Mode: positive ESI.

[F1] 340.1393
323.1865 124
323.1494 156
305.1695 154
305.1383 137
305.1029 1000 = C16H17O6+ (H2O + NH3 lost)
291.1236 116
291.0872 166 = C15H15O6+ (CH7NO lost)
277.1078 187 = C15H17O5+ (CH5NO2 lost)
273.0766 320 = C15H13O5+ (CH9NO2 lost)
245.0816 290 = C14H13O4+ (C2H9NO3 lost)
217.0865 135 = C13H13O3+ (C3H9NO4 lost)
202.0993 121 = C13H14O2+•
201.0912 221 = C13H13O2+ (C3H9NO5 lost)
193.0863 188 = C11H13O3+ (C5H9NO4 lost)
Annotation: C16H22NO7+; most likely C16H18O7 as [M+NH4]+. No structure assigned. Estimated probability 0.99. Observed at 7.8 min.

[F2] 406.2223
389.1966 953 = C22H29O6+ (NH3 lost)
389.1575 339
374.2008 439
371.1858 1000 = C22H27O5+ (H2O + NH3 lost)
371.1474 292
357.1735 275
353.1751 335 = C22H25O4+ (2 H2O + NH3 lost)
346.1658 484 = C19H24NO5+ (C3H8O lost)
343.1907 520 = C21H27O4+ (CH5NO2 lost)
332.1868 489 = C19H26NO4+ (C3H6O2 lost)
329.1750 266 = C20H25O4+ (C2H7NO2 lost)
325.1803 444 = C21H25O3+ (CH7NO3 lost)
311.1639 321 = C20H23O3+ (C2H9NO3 lost)
135.0805 243 = C9H11O+
Annotation: Ion formula C22H32NO6+; adduct and structure open. Estimated probability 0.99. Observed at 8.0 min.

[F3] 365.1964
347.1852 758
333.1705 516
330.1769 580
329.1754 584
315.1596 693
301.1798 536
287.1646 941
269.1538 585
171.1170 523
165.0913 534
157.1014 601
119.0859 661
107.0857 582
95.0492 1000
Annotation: Unknown. Observed at 8.6 min.

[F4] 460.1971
407.1493 1000 = C24H23O6+ (2 H2O + NH3 lost)
393.1311 106
379.1522 131
375.1229 310 = C23H19O5+ (CH11NO3 lost)
363.1607 49
347.1266 90
303.1385 94 = C21H19O2+ (C3H11NO6 lost)
295.1337 71 = C19H19O3+ (C5H11NO5 lost)
281.0811 81 = C17H13O4+ (C7H17NO4 lost)
201.0911 48 = C13H13O2+
187.0756 53 = C12H11O2+
186.1044 53
185.0964 43 = C13H13O+
135.0806 159 = C9H11O+
Annotation: C24H30NO8+; most likely C24H26O8 as [M+NH4]+. No structure assigned. Estimated probability 0.95. Observed at 9.0 min.

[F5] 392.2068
375.1801 208 = C21H27O6+ (NH3 lost)
361.1649 846 = C20H25O6+ (CH5N lost)
357.1698 225 = C21H25O5+ (H2O + NH3 lost)
343.1546 1000 = C20H23O5+ (CH7NO lost)
325.1443 632 = C20H21O4+ (CH9NO2 lost)
297.1493 418 = C19H21O3+ (C2H9NO3 lost)
283.1332 172 = C18H19O3+ (C3H11NO3 lost)
255.1385 178 = C17H19O2+ (C4H11NO4 lost)
219.1020 185 = C13H15O3+ (C8H15NO3 lost)
150.0269 178
149.0236 373 = C8H5O3+
147.1018 212 = C7H15O3+
129.0912 521 = C7H13O2+
115.0755 536 = C6H11O2+
Annotation: Ion formula C21H30NO6+; adduct and structure open. Estimated probability 1.00. Observed at 9.1 min.

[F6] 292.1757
215.1278 223 = C11H19O4+ (C2H7NO2 lost)
173.1172 26
155.1068 1000 = C9H15O2+ (C4H11NO4 lost)
123.0805 551 = C8H11O+ (C5H15NO5 lost)
95.0856 683 = C7H11+ (C6H15NO6 lost)
81.0701 217 = C6H9+
Annotation: Ion formula C13H26NO6+; adduct and structure open. Estimated probability 1.00. Observed at 9.2 min.

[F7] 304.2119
272.1646 100
255.1595 316 = C14H23O4+ (CH7NO lost)
241.1436 1000 = C13H21O4+ (C2H9NO lost)
230.1542 178
223.1331 424 = C13H19O3+ (C2H11NO2 lost)
205.1226 174 = C13H17O2+ (C2H13NO3 lost)
195.1380 194 = C12H19O2+ (C3H11NO3 lost)
177.1276 100 = C12H17O+ (C3H13NO4 lost)
167.1432 305 = C11H19O+ (C4H11NO4 lost)
159.1171 71 = C12H15+ (C3H15NO5 lost)
149.1326 68 = C11H17+ (C4H13NO5 lost)
123.1170 61 = C9H15+ (C6H15NO5 lost)
111.0442 159 = C6H7O2+ (C9H23NO3 lost)
81.0701 83 = C6H9+
Annotation: C15H30NO5+; most likely C15H26O5 as [M+NH4]+. No structure assigned. Estimated probability 0.97. Observed at 9.6 min.

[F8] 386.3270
386.3271 478 = C22H44NO4+ (precursor)
333.2794 510 = C22H37O2+ (2 H2O + NH3 lost)
228.1963 562 = C13H26NO2+ (C9H18O2 lost)
223.1694 372
193.1592 236 = C13H21O+ (C9H23NO3 lost)
175.1484 373 = C13H19+
147.1171 254 = C11H15+
133.1014 254 = C10H13+
109.1014 358 = C8H13+
107.0857 257 = C8H11+
99.0442 1000 = C5H7O2+
95.0857 561 = C7H11+
93.0701 229 = C7H9+
81.0701 408 = C6H9+
Annotation: Tentative composition C22H44NO4+. Estimated probability 0.75. Observed at 9.9 min.

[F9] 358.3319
358.3320 663 = C21H44NO3+ (precursor)
309.1713 41
283.2635 626 = C18H35O2+ (C3H9NO lost)
120.1021 103 = C5H14NO2+
102.0915 1000 = C5H12NO+
Annotation: C21H44NO3+; most likely C21H43NO3 as [M+H]+. No structure assigned. Class: Fatty Acyls. Estimated probability 0.91. Observed at 10.0 min.

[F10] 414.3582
414.3583 646 = C24H48NO4+ (precursor)
309.2792 461 = C20H37O2+ (C4H11NO2 lost)
150.1126 40 = C6H16NO3+
132.1021 1000 = C6H14NO2+
114.0915 137 = C6H12NO+
97.1013 31
95.0856 28
88.0759 85 = C4H10NO+
84.0810 24
83.0858 35
81.0701 29
Annotation: Ion formula C24H48NO4+; adduct and structure open. Class: Fatty Acyls. Estimated probability 1.00. Observed at 10.0 min.

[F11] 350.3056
350.3061 250 = C22H40NO2+ (precursor)
333.2793 1000 = C22H37O2+ (NH3 lost)
315.2691 183 = C22H35O+ (H2O + NH3 lost)
167.1432 199 = C11H19O+ (C11H21NO lost)
149.1327 198 = C11H17+
135.1170 159 = C10H15+
133.1013 221 = C10H13+
121.1014 326 = C9H13+
109.1014 211 = C8H13+
107.0857 232 = C8H11+
95.0857 355 = C7H11+
93.0700 284 = C7H9+
83.0858 270 = C6H11+
81.0701 356 = C6H9+
Annotation: Ion formula C22H40NO2+; adduct and structure open. Estimated probability 1.00. Observed at 10.1 min.

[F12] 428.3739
428.3737 442 = C25H50NO4+ (precursor)
309.2790 1000 = C20H37O2+ (C5H13NO2 lost)
247.2422 56
135.1168 65 = C10H15+
121.1012 116 = C9H13+
109.1013 58 = C8H13+
107.0856 44 = C8H11+
99.0441 82 = C5H7O2+
97.1013 51 = C7H13+
95.0856 99 = C7H11+
93.0700 40 = C7H9+
83.0857 60 = C6H11+
81.0701 82 = C6H9+
79.0545 34
Annotation: Ion formula C25H50NO4+; adduct and structure open. Estimated probability 0.91. Observed at 10.1 min.

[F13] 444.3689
444.3686 203 = C25H50NO5+ (precursor)
283.2635 1000 = C18H35O2+ (C7H15NO3 lost)
159.1169 37
133.1011 33
131.0855 30
121.1013 43 = C9H13+
119.0854 33
109.1013 37
107.0858 42 = C8H11+
105.0700 31
95.0856 45 = C7H11+
93.0699 39
87.0442 344 = C4H7O2+
81.0701 42 = C6H9+
Annotation: Ion formula C25H50NO5+; adduct and structure open. Estimated probability 0.97. Observed at 10.2 min.

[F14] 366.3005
349.2737 708 = C22H37O3+ (NH3 lost)
348.2900 561 = C22H38NO2+ (H2O lost)
331.2631 1000 = C22H35O2+ (H2O + NH3 lost)
233.1902 302 = C16H25O+ (C6H15NO2 lost)
151.1119 820 = C10H15O+
145.1013 306 = C11H13+
133.1013 329 = C10H13+
131.0857 329 = C10H11+
121.1012 287 = C9H13+
119.0856 319 = C9H11+
105.0700 293 = C8H9+
95.0856 476 = C7H11+
93.0700 354 = C7H9+
81.0701 414 = C6H9+
Annotation: Ion formula C22H40NO3+; adduct and structure open. Estimated probability 0.99. Observed at 10.2 min.

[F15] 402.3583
402.3553 287 = C23H48NO4+ (precursor)
335.2947 361 = C22H39O2+ (CH9NO2 lost)
283.2636 1000 = C18H35O2+ (C5H13NO2 lost)
228.1960 254 = C13H26NO2+ (C10H22O2 lost)
133.1013 230 = C10H13+
131.0857 232 = C10H11+
129.0702 195 = C10H9+
121.1013 226 = C9H13+
119.0856 205 = C9H11+
117.0699 194 = C9H9+
109.1014 287 = C8H13+
107.0856 194 = C8H11+
95.0857 602 = C7H11+
81.0701 456 = C6H9+
Annotation: Tentative composition C23H48NO4+. Another ion of the same compound would help confirm this. Estimated probability 0.76. Observed at 10.3 min.

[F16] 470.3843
470.3848 344 = C27H52NO5+ (precursor)
309.2792 1000 = C20H37O2+ (C7H15NO3 lost)
283.2640 58 = C18H35O2+ (C9H17NO3 lost)
121.1012 101 = C9H13+
119.0858 58 = C9H11+
113.0600 74 = C6H9O2+
109.1014 81 = C8H13+
107.0858 73 = C8H11+
97.1012 53 = C7H13+
95.0856 102 = C7H11+
93.0702 69 = C7H9+
87.0443 544 = C4H7O2+
83.0857 60 = C6H11+
81.0701 87 = C6H9+
Annotation: Ion formula C27H52NO5+; adduct and structure open. Estimated probability 0.97. Observed at 10.3 min.

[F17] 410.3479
393.3215 232 = C21H45O6+ (NH3 lost)
309.2790 272 = C20H37O2+ (CH11NO4 lost)
273.2429 80
243.2322 146
239.1493 215 = C10H23O6+ (C11H25N lost)
229.2166 108
151.0967 82 = C6H15O4+
141.1638 85 = C10H21+
133.0861 440
103.0755 102 = C5H11O2+
89.0599 1000
87.0806 111 = C5H11O+
87.0443 82 = C4H7O2+
85.1014 670 = C6H13+
Annotation: C21H48NO6+; most likely C21H44O6 as [M+NH4]+. No structure assigned. Class: Organooxygen compounds. Estimated probability 0.95. Observed at 10.5 min.

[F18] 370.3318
352.3213 419 = C22H42NO2+ (H2O lost)
335.2945 841 = C22H39O2+ (H2O + NH3 lost)
334.3109 277 = C22H40NO+ (2 H2O lost)
317.2832 507
214.1803 286 = C12H24NO2+ (C10H20O lost)
147.1169 214 = C11H15+
135.1170 283 = C10H15+
123.1168 315 = C9H15+
121.1013 321 = C9H13+
109.1013 542 = C8H13+
107.0856 244 = C8H11+
95.0857 1000 = C7H11+
83.0858 277 = C6H11+
81.0701 823 = C6H9+
Annotation: Ion formula C22H44NO3+; adduct and structure open. Estimated probability 1.00. Observed at 10.5 min.

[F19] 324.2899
324.2901 263 = C20H38NO2+ (precursor)
307.2634 1000 = C20H35O2+ (NH3 lost)
289.2528 148 = C20H33O+ (H2O + NH3 lost)
147.1169 231 = C11H15+ (C9H23NO2 lost)
137.1326 104 = C10H17+ (C10H21NO2 lost)
135.1169 102 = C10H15+ (C10H23NO2 lost)
127.1118 206 = C8H15O+ (C12H23NO lost)
123.1169 357 = C9H15+
121.1013 118 = C9H13+
109.1013 638 = C8H13+
97.1013 106 = C7H13+
95.0856 822 = C7H11+
83.0857 118 = C6H11+
81.0701 812 = C6H9+
Annotation: Ion formula C20H38NO2+; adduct and structure open. Estimated probability 1.00. Observed at 10.5 min.

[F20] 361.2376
149.0963 226 = C10H13O+
135.0806 355 = C9H11O+
131.0857 360 = C10H11+
119.0856 226 = C9H11+
117.0700 230 = C9H9+
109.0650 1000 = C7H9O+
107.0856 245 = C8H11+
105.0700 244 = C8H9+
95.0857 321 = C7H11+
95.0493 252 = C6H7O+
93.0700 330 = C7H9+
91.0543 559 = C7H7+
81.0701 394 = C6H9+
79.0545 279 = C6H7+
Annotation: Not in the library, but it fragments like Canrenoic acid (CC12CCC(=O)C=C1C=CC1C2CCC2(C)C1CCC2(O)CCC(=O)O) offset by +2.0157 = +H2. Likely C22H32O4, observed as [M+H]+. The formula is firmer than the structure. Observed at 10.5 min.

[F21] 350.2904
333.3003 176
333.2643 57 = C18H37O5+ (NH3 lost)
262.1882 127
243.2314 93 = C15H31O2+ (C3H9NO3 lost)
151.0967 997 = C6H15O4+ (C12H25NO lost)
141.1640 62 = C10H21+
133.0860 240
131.0704 62 = C6H11O3+
117.0547 213 = C5H9O3+
103.0754 154 = C5H11O2+
99.1170 59 = C7H15+
89.0599 1000
87.0807 95 = C5H11O+
85.1014 872 = C6H13+
Annotation: C18H40NO5+; most likely C18H36O5 as [M+NH4]+. No structure assigned. Estimated probability 0.95. Observed at 10.9 min.

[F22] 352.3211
335.2936 589
317.2839 679 = C22H37O+ (H2O + NH3 lost)
299.2737 277 = C22H35+ (2 H2O + NH3 lost)
145.1013 226 = C11H13+
135.1170 406 = C10H15+
123.1167 229 = C9H15+
121.1013 420 = C9H13+
109.1012 606 = C8H13+
107.0858 292 = C8H11+
97.1013 223 = C7H13+
95.0857 1000 = C7H11+
93.0703 263 = C7H9+
81.0701 818 = C6H9+
79.0545 212 = C6H7+
Annotation: Ion formula C22H42NO2+; adduct and structure open. Estimated probability 1.00. Observed at 11.1 min.

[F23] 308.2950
308.2949 277 = C20H38NO+ (precursor)
291.2688 404 = C20H35O+ (NH3 lost)
273.2587 390 = C20H33+ (H2O + NH3 lost)
161.1328 218 = C12H17+ (C8H21NO lost)
147.1171 212 = C11H15+ (C9H23NO lost)
133.1015 345 = C10H13+ (C10H25NO lost)
123.1170 267 = C9H15+ (C11H23NO lost)
121.1012 343 = C9H13+ (C11H25NO lost)
119.0857 209 = C9H11+ (C11H27NO lost)
109.1013 555 = C8H13+ (C12H25NO lost)
97.1013 351 = C7H13+
95.0856 1000 = C7H11+
83.0857 532 = C6H11+
81.0701 838 = C6H9+
Annotation: Ion formula C20H38NO+; adduct and structure open. Estimated probability 1.00. Observed at 11.1 min.

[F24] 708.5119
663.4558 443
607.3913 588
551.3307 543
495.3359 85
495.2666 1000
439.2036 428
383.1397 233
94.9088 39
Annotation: Unassigned. Observed at 12.2 min.

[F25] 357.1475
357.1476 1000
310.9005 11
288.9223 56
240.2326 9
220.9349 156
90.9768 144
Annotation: No confident match or formula. Observed at 13.0 min.

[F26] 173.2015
173.2016 126 = C10H25N2+ (precursor)
149.9407 180
131.9300 142
128.1436 580 = C8H18N+ (C2H7N lost)
100.1122 1000 = C6H14N+ (C4H11N lost)
90.9034 93
86.0967 109 = C5H12N+ (C5H13N lost)
Annotation: C10H25N2+; most likely C10H24N2 as [M+H]+. No structure assigned. Class: Organonitrogen compounds. Estimated probability 0.99. Observed at 13.0 min.

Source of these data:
Source given for the study: Ocean Environmental Samples
Instrument: Q Exactive
Sample metadata: method: Q Exactive
Study: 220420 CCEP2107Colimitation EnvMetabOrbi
